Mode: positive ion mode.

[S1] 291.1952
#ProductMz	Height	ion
67.0549	34	C5H7+
69.0705	35	C5H9+
79.0548	28	C6H7+
81.0704	69	C6H9+
93.0703	50	C7H9+ loss of C11H18O3
95.0859	41	C7H11+ loss of C11H16O3
105.0702	41	C8H9+ loss of C10H18O3
107.0494	52	C7H7O+ loss of C11H20O2
107.0858	52	C8H11+ loss of C10H16O3
109.0651	45	C7H9O+ loss of C11H18O2
109.1015	35	C8H13+ loss of C10H14O3
119.0856	40	C9H11+ loss of C9H16O3
121.0651	27	C8H9O+ loss of C10H18O2
121.1014	42
123.0442	49	C7H7O2+ loss of C11H20O
123.0805	36
133.1012	34
145.1014	39
147.0805	26
147.1169	28	C11H15+ loss of C7H12O3
149.0963	29
159.1168	38
163.1116	34	C11H15O+ loss of C7H12O2
175.1118	29	C12H15O+ loss of C6H12O2
227.1428	37	C16H19O+ loss of C2H8O2
229.1589	28	C16H21O+ loss of C2H6O2
245.1528	49
291.1949	100	C18H27O3+ precursor
ID: The ion is C18H27O3+. tR 6.8 min.

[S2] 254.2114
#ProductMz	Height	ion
55.0549	35	C4H7+ loss of C11H21NO2
57.0706	45	C4H9+ loss of C11H19NO2
67.0548	57	C5H7+ loss of C10H21NO2
69.0705	94	C5H9+ loss of C10H19NO2
71.0861	30	C5H11+ loss of C10H17NO2
79.0547	25	C6H7+ loss of C9H21NO2
81.0704	68	C6H9+ loss of C9H19NO2
83.0860	65	C6H11+ loss of C9H17NO2
93.0703	38	C7H9+ loss of C8H19NO2
95.0859	100	C7H11+ loss of C8H17NO2
97.1016	34	C7H13+ loss of C8H15NO2
107.0858	39	C8H11+ loss of C7H17NO2
109.1015	75	C8H13+ loss of C7H15NO2
111.0807	22	C7H11O+ loss of C8H17NO
119.0857	21	C9H11+ loss of C6H17NO2
121.1013	56
131.0857	21
135.1169	39	C10H15+ loss of C5H13NO2
138.1276	27	C9H16N+ loss of C6H12O2
152.1434	36	C10H18N+ loss of C5H10O2
169.1013	23
171.1168	29
185.0963	24
191.1790	29	C14H23+ loss of CH5NO2
208.2059	53	C14H26N+ loss of CH2O2
211.1477	36
213.1276	29
254.2119	62	C15H28NO2+ precursor
ID: The ion is C15H28NO2+. tR 6.9 min.

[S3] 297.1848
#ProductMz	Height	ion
69.0704	25	C5H9+
81.0704	28	C6H9+
93.0704	26	C7H9+
95.0859	30	C7H11+
107.0493	25	C7H7O+ loss of C13H18O
107.0858	29	C8H11+ loss of C12H14O2
109.1015	23	C8H13+ loss of C12H12O2
119.0857	23	C9H11+ loss of C11H14O2
121.1013	25
131.0855	27
133.0648	57	C9H9O+ loss of C11H16O
133.1013	19
137.0597	32	C8H9O2+ loss of C12H16
145.1011	100
155.0854	20	C12H11+ loss of C8H14O2
157.1011	25	C12H13+ loss of C8H12O2
169.1013	24	C13H13+ loss of C7H12O2
171.1167	22	C13H15+ loss of C7H10O2
183.1170	20	C14H15+ loss of C6H10O2
195.1171	38	C15H15+ loss of C5H10O2
197.1326	24	C15H17+ loss of C5H8O2
209.1323	38	C16H17+ loss of C4H8O2
211.1126	22	C15H15O+ loss of C5H10O
251.1786	55
253.1579	25
253.1938	31
282.1604	19
297.1841	79	C20H25O2+ precursor
ID: The ion is C20H25O2+. tR 6.9 min.

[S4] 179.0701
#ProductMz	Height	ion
55.0185	6	C3H3O+ loss of C7H8O2
79.0547	5	C6H7+ loss of C4H4O3
81.0704	6	C6H9+ loss of C4H2O3
83.0861	4
91.0546	8	C7H7+ loss of C3H4O3
93.0703	9	C7H9+ loss of C3H2O3
95.0495	5	C6H7O+ loss of C4H4O2
95.0859	5	C7H11+ loss of C3O3
105.0702	9	C8H9+ loss of C2H2O3
107.0857	9	C8H11+ loss of C2O3
109.0650	4	C7H9O+ loss of C3H2O2
111.9685	6
119.0493	21	C8H7O+ loss of C2H4O2
119.0856	7
121.0648	5	C8H9O+ loss of C2H2O2
121.1013	16
123.0807	5
133.0650	6	C9H9O+ loss of CH2O2
133.1013	8
135.0803	8
135.1172	4
147.0439	100	C9H7O2+ loss of CH4O
148.0473	12
161.0595	8	C10H9O2+ loss of H2O
161.0956	4
163.1116	5
176.9734	6
179.0709	10	C10H11O3+ precursor
ID: Likely formula C10H10O3 ([M+H]+, ion C10H11O3+). tR 6.9 min.

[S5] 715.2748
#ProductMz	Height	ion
74.0970	25
93.0705	6	C7H9+
107.0492	7	C7H7O+
109.0650	6	C7H9O+
120.0558	13
121.1015	6
131.0490	5	C9H7O+
137.0597	100	C8H9O2+
138.0629	9
145.0645	6	C10H9O+
147.0437	11	C9H7O2+
149.0963	10
151.0390	21	C8H7O3+
157.0643	7	C11H9O+
161.0599	7	C10H9O2+
163.0756	6	C10H11O2+
173.0596	5	C11H9O2+
175.0753	38	C11H11O2+
176.0788	5
177.0542	5	C10H9O3+
184.1331	5
187.0751	17	C12H11O2+
189.0905	14	C12H13O2+
205.0856	5	C12H13O3+
219.1016	7	C13H15O3+
254.0935	5
286.1546	7
304.1649	8
ID: The ion is C40H43O12+. tR 6.9 min.

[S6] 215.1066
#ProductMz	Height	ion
55.0549	12	C4H7+ loss of C10H8O2
105.0701	18	C8H9+ loss of C6H6O2
109.0287	12	C6H5O2+ loss of C8H10
119.0857	15	C9H11+ loss of C5H4O2
120.0557	16
129.0701	14	C10H9+ loss of C4H6O2
131.0854	23
133.1014	10
143.0855	20	C11H11+ loss of C3H4O2
145.1010	25
154.0774	12	C12H10+•
157.0648	11	C11H9O+ loss of C3H6O
157.1011	22	C12H13+ loss of C2H2O2
159.0804	35	C11H11O+ loss of C3H4O
159.1168	54
161.0596	13	C10H9O2+ loss of C4H6
169.1010	42	C13H13+ loss of CH2O2
171.1167	27	C13H15+ loss of CO2
172.0881	23	C12H12O+•
173.0604	13	C11H9O2+ loss of C3H6
173.0959	31	C12H13O+ loss of C2H2O
173.1324	14
187.0753	13	C12H11O2+ loss of C2H4
187.1115	43	C13H15O+ loss of CO
189.0910	14	C12H13O2+ loss of C2H2
197.0960	36	C14H13O+ loss of H2O
199.1478	13
215.1066	100	C14H15O2+ precursor
ID: The ion is C14H15O2+. tR 7.0 min.

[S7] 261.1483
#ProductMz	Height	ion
81.0705	33	C6H9+ loss of C10H12O3
93.0703	57	C7H9+ loss of C9H12O3
95.0859	30	C7H11+ loss of C9H10O3
105.0701	37	C8H9+ loss of C8H12O3
107.0858	56	C8H11+ loss of C8H10O3
119.0857	36	C9H11+ loss of C7H10O3
121.0648	28	C8H9O+ loss of C8H12O2
121.1012	36
131.0857	35
133.1013	32
135.0807	24
137.0597	21	C8H9O2+ loss of C8H12O
145.1012	36
147.0805	23
149.0958	23
157.1012	27	C12H13+ loss of C4H8O3
159.0802	21	C11H11O+ loss of C5H10O2
159.1170	39
161.0960	22	C11H13O+ loss of C5H8O2
171.1167	34	C13H15+ loss of C3H6O3
173.0964	21	C12H13O+ loss of C4H8O2
173.1324	34	C13H17+ loss of C3H4O3
175.1119	24	C12H15O+ loss of C4H6O2
199.1117	26
215.1431	43	C15H19O+ loss of CH2O2
217.1222	46
217.1582	27
261.1481	100	C16H21O3+ precursor
ID: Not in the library, but it fragments like Eremofortin B (CC(C)=C1CC2(C)C(=CC1=O)C1OC1C(O)C2C) offset by +12.0000 = +C. Ion C16H21O3+, neutral C16H20O3. The formula is firmer than the structure. tR 7.0 min.

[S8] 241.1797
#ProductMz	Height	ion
55.0549	20	C4H7+ loss of C10H18O3
57.0705	100	C4H9+ loss of C10H16O3
67.0549	44	C5H7+ loss of C9H18O3
69.0705	58	C5H9+ loss of C9H16O3
81.0704	58	C6H9+ loss of C8H16O3
93.0703	39	C7H9+ loss of C7H16O3
95.0860	37	C7H11+ loss of C7H14O3
97.0652	19	C6H9O+ loss of C8H16O2
105.0701	30	C8H9+ loss of C6H16O3
107.0858	36	C8H11+ loss of C6H14O3
109.1014	68	C8H13+ loss of C6H12O3
119.0856	20	C9H11+ loss of C5H14O3
123.1170	40	C9H15+ loss of C5H10O3
133.1011	51
140.1067	20
151.1117	43	C10H15O+ loss of C4H10O2
155.0853	20
157.1010	23	C12H13+ loss of C2H12O3
161.0595	34
169.1008	22
171.1163	25	C13H15+ loss of CH10O3
173.0960	20
185.0963	21
185.1327	23
187.0754	38
197.0960	20
197.1322	35
199.1124	21
ID: The ion is C14H25O3+. tR 7.0 min.

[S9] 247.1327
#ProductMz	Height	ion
81.0704	52	C6H9+ loss of C9H10O3
93.0704	45	C7H9+ loss of C8H10O3
95.0496	41	C6H7O+ loss of C9H12O2
95.0859	53	C7H11+ loss of C8H8O3
105.0701	69	C8H9+ loss of C7H10O3
107.0858	56	C8H11+ loss of C7H8O3
119.0858	75	C9H11+ loss of C6H8O3
121.0650	44	C8H9O+ loss of C7H10O2
131.0858	52
133.1015	55
143.0855	42	C11H11+ loss of C4H8O3
145.1011	74
147.1170	42	C11H15+ loss of C4H4O3
159.1170	73
161.0963	52	C11H13O+ loss of C4H6O2
173.0959	44	C12H13O+ loss of C3H6O2
173.1326	43	C13H17+ loss of C2H2O3
175.0756	42	C11H11O2+ loss of C4H8O
185.1327	43	C14H17+ loss of CH2O3
189.0907	42	C12H13O2+ loss of C3H6O
189.1273	44	C13H17O+ loss of C2H2O2
201.1275	58	C14H17O+ loss of CH2O2
203.1061	40
203.1425	63
224.9275	45
229.1226	42	C15H17O2+ loss of H2O
231.1376	41
247.1326	100	C15H19O3+ precursor
ID: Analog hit: Damsin | C=C1C(=O)OC2C1CCC(C)C1CCC(=O)C12C | [M+H]+ | delta -2.0157 | -H2. Formula C15H18O3, [M+H]+. The scaffold is a hypothesis. tR 7.0 min.

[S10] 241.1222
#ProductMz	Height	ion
69.0705	10	C5H9+ loss of C11H8O2
81.0705	16	C6H9+ loss of C10H8O2
93.0703	14	C7H9+ loss of C9H8O2
95.0860	10	C7H11+ loss of C9H6O2
105.0701	7	C8H9+ loss of C8H8O2
107.0859	9	C8H11+ loss of C8H6O2
109.1016	10	C8H13+ loss of C8H4O2
119.0858	7	C9H11+ loss of C7H6O2
123.1169	15
133.1013	11
143.0854	7	C11H11+ loss of C5H6O2
157.1012	8	C12H13+ loss of C4H4O2
169.1008	7	C13H13+ loss of C3H4O2
171.0804	17	C12H11O+ loss of C4H6O
185.0958	14	C13H13O+ loss of C3H4O
185.1324	9	C14H17+ loss of C2O2
187.0747	9
195.1169	23	C15H15+ loss of CH2O2
197.1325	10	C15H17+ loss of CO2
198.1042	9	C14H14O+•
199.0753	16	C13H11O2+ loss of C3H6
199.1109	9
212.0828	12	C14H12O2+•
213.0913	12	C14H13O2+ loss of C2H4
213.1271	18	C15H17O+ loss of CO
223.1116	25	C16H15O+ loss of H2O
226.0993	18	C15H14O2+•
241.1222	100	C16H17O2+ precursor
ID: The ion is C16H17O2+. tR 7.1 min.

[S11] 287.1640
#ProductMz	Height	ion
57.0342	34	C3H5O+
67.0549	27	C5H7+
81.0704	28	C6H9+
93.0704	18	C7H9+ loss of C11H14O3
95.0859	28	C7H11+ loss of C11H12O3
105.0702	16	C8H9+ loss of C10H14O3
107.0857	24	C8H11+ loss of C10H12O3
109.1015	100	C8H13+ loss of C10H10O3
111.0807	23	C7H11O+ loss of C11H12O2
119.0859	19	C9H11+ loss of C9H12O3
121.0651	22	C8H9O+ loss of C10H14O2
123.0444	16	C7H7O2+ loss of C11H16O
127.1119	57	C8H15O+ loss of C10H8O2
133.1012	19
145.1011	20
147.0806	24
159.0806	18	C11H11O+ loss of C7H12O2
159.1167	18
161.0597	48	C10H9O2+ loss of C8H14O
161.0961	18	C11H13O+ loss of C7H10O2
169.1221	46	C10H17O2+ loss of C8H6O
185.0961	29	C13H13O+ loss of C5H10O2
187.0754	25	C12H11O2+ loss of C6H12O
199.1479	21	C15H19+ loss of C3H4O3
241.1582	43
243.1375	35	C16H19O2+ loss of C2H4O
243.1734	17
287.1633	24	C18H23O3+ precursor
ID: The ion is C18H23O3+. tR 7.1 min.

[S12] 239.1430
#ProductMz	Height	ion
69.0706	15	C5H9+ loss of C12H10O
81.0704	29	C6H9+ loss of C11H10O
93.0703	18	C7H9+ loss of C10H10O
95.0861	19	C7H11+ loss of C10H8O
107.0859	18	C8H11+ loss of C9H8O
109.1013	18	C8H13+ loss of C9H6O
119.0853	15	C9H11+ loss of C8H8O
123.1171	14	C9H15+ loss of C8H4O
133.1014	18
157.1015	15	C12H13+ loss of C5H6O
169.1012	100	C13H13+ loss of C4H6O
170.1044	15
171.0805	30	C12H11O+ loss of C5H8
183.1166	15	C14H15+ loss of C3H4O
185.0959	20	C13H13O+ loss of C4H6
185.1322	14	C14H17+ loss of C3H2O
195.1170	39	C15H15+ loss of C2H4O
197.0968	21	C14H13O+ loss of C3H6
197.1325	24	C15H17+ loss of C2H2O
199.0758	17
206.1084	20
212.0840	15
213.0912	15
213.1270	28	C15H17O+ loss of C2H2
221.1335	23	C17H17+ loss of H2O
223.1117	37	C16H15O+ loss of CH4
226.0990	23
239.1434	45	C17H19O+ precursor
ID: The ion is C17H19O+. tR 7.1 min.

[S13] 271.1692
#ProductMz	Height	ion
55.0185	91	C3H3O+
67.0549	25	C5H7+
81.0704	44	C6H9+ loss of C12H14O2
88.0761	24
95.0860	65	C7H11+ loss of C11H12O2
105.0702	38	C8H9+ loss of C10H14O2
107.0859	28	C8H11+ loss of C10H12O2
109.1015	70	C8H13+ loss of C10H10O2
119.0856	37	C9H11+ loss of C9H12O2
131.0855	47
133.0648	28	C9H9O+ loss of C9H14O
143.0857	24	C11H11+ loss of C7H12O2
145.1013	41
149.0598	99	C9H9O2+ loss of C9H14
149.0959	39
157.1014	37	C12H13+ loss of C6H10O2
159.0804	27	C11H11O+ loss of C7H12O
169.1011	70	C13H13+ loss of C5H10O2
171.0803	34	C12H11O+ loss of C6H12O
171.1172	30	C13H15+ loss of C5H8O2
183.1168	28	C14H15+ loss of C4H8O2
185.0959	28	C13H13O+ loss of C5H10O
199.1122	29	C14H15O+ loss of C4H8O
213.0911	34	C14H13O2+ loss of C4H10
225.1637	100	C17H21+ loss of CH2O2
227.1430	85	C16H19O+ loss of C2H4O
255.1381	24	C17H19O2+ loss of CH4
271.1690	47	C18H23O2+ precursor
ID: The ion is C18H23O2+. tR 7.1 min.

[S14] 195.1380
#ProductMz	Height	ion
57.0705	88	C4H9+ loss of C8H10O2
59.0498	16	C3H7O+ loss of C9H12O
67.0548	27	C5H7+ loss of C7H12O2
69.0705	15	C5H9+ loss of C7H10O2
81.0704	31	C6H9+ loss of C6H10O2
91.0546	17	C7H7+ loss of C5H12O2
93.0703	40	C7H9+ loss of C5H10O2
95.0859	56	C7H11+ loss of C5H8O2
105.0702	15	C8H9+ loss of C4H10O2
107.0859	55	C8H11+ loss of C4H8O2
109.1015	100	C8H13+ loss of C4H6O2
111.0807	49	C7H11O+ loss of C5H8O
119.0857	22	C9H11+ loss of C3H8O2
121.1013	18
125.0963	31	C8H13O+ loss of C4H6O
133.1011	28
135.0804	18
135.1168	48	C10H15+ loss of C2H4O2
137.0961	22	C9H13O+ loss of C3H6O
139.0753	29	C8H11O2+ loss of C4H8
149.0961	19
149.1324	49	C11H17+ loss of CH2O2
151.0388	15
154.1223	17
167.1430	39	C11H19O+ loss of CO
169.1011	15
179.1062	32	C11H15O2+ loss of CH4
195.1378	34	C12H19O2+ precursor
ID: The ion is C12H19O2+. tR 7.1 min.

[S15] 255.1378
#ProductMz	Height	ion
55.0186	29	C3H3O+
69.0704	25	C5H9+ loss of C12H10O2
81.0703	20	C6H9+ loss of C11H10O2
95.0860	22	C7H11+ loss of C10H8O2
107.0859	15	C8H11+ loss of C9H8O2
109.1015	19	C8H13+ loss of C9H6O2
121.1012	13
131.0856	14
143.0857	17	C11H11+ loss of C6H8O2
149.0962	17
155.0854	15	C12H11+ loss of C5H8O2
157.1012	22	C12H13+ loss of C5H6O2
169.1011	18	C13H13+ loss of C4H6O2
171.1167	28	C13H15+ loss of C4H4O2
173.1318	14
183.1170	18	C14H15+ loss of C3H4O2
185.0961	13	C13H13O+ loss of C4H6O
195.1173	37	C15H15+ loss of C2H4O2
197.0961	41	C14H13O+ loss of C3H6O
197.1317	17
199.1119	29	C14H15O+ loss of C3H4O
209.1168	18
211.1120	19	C15H15O+ loss of C2H4O
211.1473	20
227.1428	100	C16H19O+ loss of CO
228.1457	18
239.1424	15
255.1376	43	C17H19O2+ precursor
ID: The ion is C17H19O2+. tR 7.1 min.
Candidates, with the chance of each: 2-methylhexadeca-2,4,6,8,10,12,14-heptaenedial, CC(C=O)=CC=CC=CC=CC=CC=CC=CC=O as [M+H]+ 0.06 | CC1(C(=O)O)CCCC2(C)c3ccccc3C(=O)CC12 as [M+H-H2O]+ 0.05 | not listed 0.89

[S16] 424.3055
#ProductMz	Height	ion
57.0705	10	C4H9+
69.0705	4	C5H9+
74.0970	100
75.1002	5
79.0548	2
81.0705	5	C6H9+
91.0546	3
93.0703	4	C7H9+
95.0860	4	C7H11+
97.0652	3
105.0703	3
107.0495	3
107.0859	5	C8H11+
109.1017	3
119.0861	3
121.1016	3
123.0807	2
133.0647	4	C9H9O+
133.1010	3
137.0597	4
145.1012	3
159.0804	7	C11H11O+
171.0807	2
185.0965	4	C13H13O+
197.0963	2
265.1584	14
266.1612	2
311.1638	4
ID: The ion is C24H42NO5+. tR 7.1 min.

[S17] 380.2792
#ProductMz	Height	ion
57.0706	10	C4H9+
69.0340	4
69.0704	4
74.0970	100	C4H12N+
75.1003	4
81.0704	7	C6H9+
93.0701	6	C7H9+
95.0497	4
95.0858	8	C7H11+
97.0652	4
105.0701	4
107.0495	4	C7H7O+
107.0857	8	C8H11+
109.0648	5	C7H9O+
109.1016	5	C8H13+
119.0855	5	C9H11+
121.1012	5
123.0803	5
133.1011	6
135.0806	4
137.0597	11	C8H9O2+
149.0961	6
151.0384	4
159.1166	4
167.1060	3
173.0960	3
175.0761	6	C11H11O2+
185.1145	4
ID: The ion is C22H38NO4+. tR 7.1 min.

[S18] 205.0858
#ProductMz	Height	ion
81.0340	17	C5H5O+ loss of C7H8O2
81.0704	19	C6H9+ loss of C6H4O3
93.0703	28	C7H9+ loss of C5H4O3
95.0860	21
105.0702	41	C8H9+ loss of C4H4O3
107.0860	26	C8H11+ loss of C4H2O3
117.0702	65	C9H9+ loss of C3H4O3
119.0857	42	C9H11+ loss of C3H2O3
121.1015	37
123.0806	48
131.0857	17
133.1013	24
137.0597	26	C8H9O2+ loss of C4H4O
145.0648	100	C10H9O+ loss of C2H4O2
145.1010	29
147.0440	16	C9H7O2+ loss of C3H6O
147.0807	22
147.1167	32
149.0962	51
159.1168	28
161.0965	25	C11H13O+ loss of CO2
161.1325	60
173.0597	19	C11H9O2+ loss of CH4O
177.0913	22	C11H13O2+ loss of CO
184.9696	22
189.0911	18
189.1273	21
205.0858	40	C12H13O3+ precursor
ID: The ion is C12H13O3+. tR 7.2 min.

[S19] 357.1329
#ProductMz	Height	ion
74.0970	18
81.0704	4	C6H9+
93.0703	4
95.0859	5	C7H11+
107.0859	4	C8H11+
109.1012	3
121.1011	4
133.1011	3
135.0803	3
137.0597	100	C8H9O2+
138.0631	8
143.0490	3
145.0646	3
145.1013	3
147.0804	3
149.0962	5
151.0388	27	C8H7O3+
152.0427	3
153.0553	3
157.0645	3
175.0753	9	C11H11O2+ loss of C9H10O4
187.0755	3
189.0909	5	C12H13O2+ loss of C8H8O4
203.0701	4	C12H11O3+ loss of C8H10O3
205.0858	3
279.1000	3
311.1266	3
327.1231	5	C19H19O5+ loss of CH2O
ID: The ion is C20H21O6+. tR 7.2 min.

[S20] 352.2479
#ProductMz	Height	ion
74.0970	73
81.0705	19	C6H9+
93.0703	21	C7H9+
95.0859	24	C7H11+
107.0495	28	C7H7O+
107.0858	31	C8H11+
109.1014	29	C8H13+
121.1013	23
133.1012	23
135.1169	24	C10H15+
137.0597	39	C8H9O2+
145.1015	18
147.1167	19	C11H15+
151.0388	28	C8H7O3+
159.1169	18
173.1323	19	C13H17+ loss of C7H17NO4
197.1325	34
201.1638	28	C15H21+ loss of C5H13NO4
211.1480	18
215.1427	22
243.2106	66	C18H27+ loss of C2H7NO4
244.2142	17
253.1948	37	C19H25+ loss of CH9NO4
261.1483	71
271.2053	55	C19H27O+ loss of CH7NO3
289.2160	100	C19H29O2+ loss of CH5NO2
290.2194	25
317.2106	30
ID: The ion is C20H34NO4+. tR 7.2 min.

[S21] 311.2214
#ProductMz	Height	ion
69.0705	17	C5H9+
71.0498	15	C4H7O+
81.0704	38	C6H9+
83.0497	19	C5H7O+
91.0547	21	C7H7+
93.0704	26	C7H9+
95.0858	18	C7H11+
105.0702	19	C8H9+
107.0494	22	C7H7O+
107.0858	100	C8H11+
109.0651	18	C7H9O+
109.1015	77	C8H13+
123.1170	20	C9H15+ loss of C9H16O4
125.0962	90	C8H13O+ loss of C10H18O3
133.1013	82
137.0597	27	C8H9O2+ loss of C10H22O2
143.1067	22	C8H15O2+ loss of C10H16O2
145.0649	24	C10H9O+ loss of C8H22O3
147.0805	16
151.1118	78	C10H15O+ loss of C8H16O3
159.0804	26	C11H11O+ loss of C7H20O3
161.0958	16	C11H13O+ loss of C7H18O3
169.1224	16	C10H17O2+ loss of C8H14O2
185.0960	27
211.1119	21
225.1273	16
265.1588	20
267.1738	41
ID: The ion is C18H31O4+. tR 7.3 min.

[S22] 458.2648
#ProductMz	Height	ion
67.0549	5	C5H7+
69.0705	5	C5H9+
74.0970	32	C4H12N+
79.0548	8	C6H7+
81.0705	5	C6H9+
87.0446	6	C4H7O2+
93.0704	12	C7H9+
95.0859	42	C7H11+
97.0652	9	C6H9O+
107.0494	10	C7H7O+
107.0858	8	C8H11+
109.0651	4	C7H9O+
109.1015	9	C8H13+
119.0856	6	C9H11+
120.0557	100	C6H6N3+
121.0585	6
121.1014	20
131.0857	4
137.0596	11	C8H9O2+
137.0961	22	C9H13O+
139.1119	4	C9H15O+
149.0963	7
167.1068	5	C10H15O2+
286.1548	48	C16H20N3O2+ loss of C9H16O3
287.1585	9
304.1653	35	C16H22N3O3+ loss of C9H14O2
305.1686	8
458.2659	6	C25H36N3O5+ precursor
ID: C25H36N3O5+ fits the precursor and fragments; [M+H]+ of C25H35N3O5. Structure not assigned. tR 7.3 min.

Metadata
Source given for the study: environmental samples
MS platform: Q Exactive HF
Preparation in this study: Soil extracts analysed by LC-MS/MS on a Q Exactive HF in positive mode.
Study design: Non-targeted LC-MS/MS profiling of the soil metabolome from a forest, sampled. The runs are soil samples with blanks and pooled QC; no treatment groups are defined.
Method: positive mode LC-MS/MS, Q Exactive HF
Material: forest soil
Setting: forest
Title: Tuebingen Forest Soil Meta-Metabolome
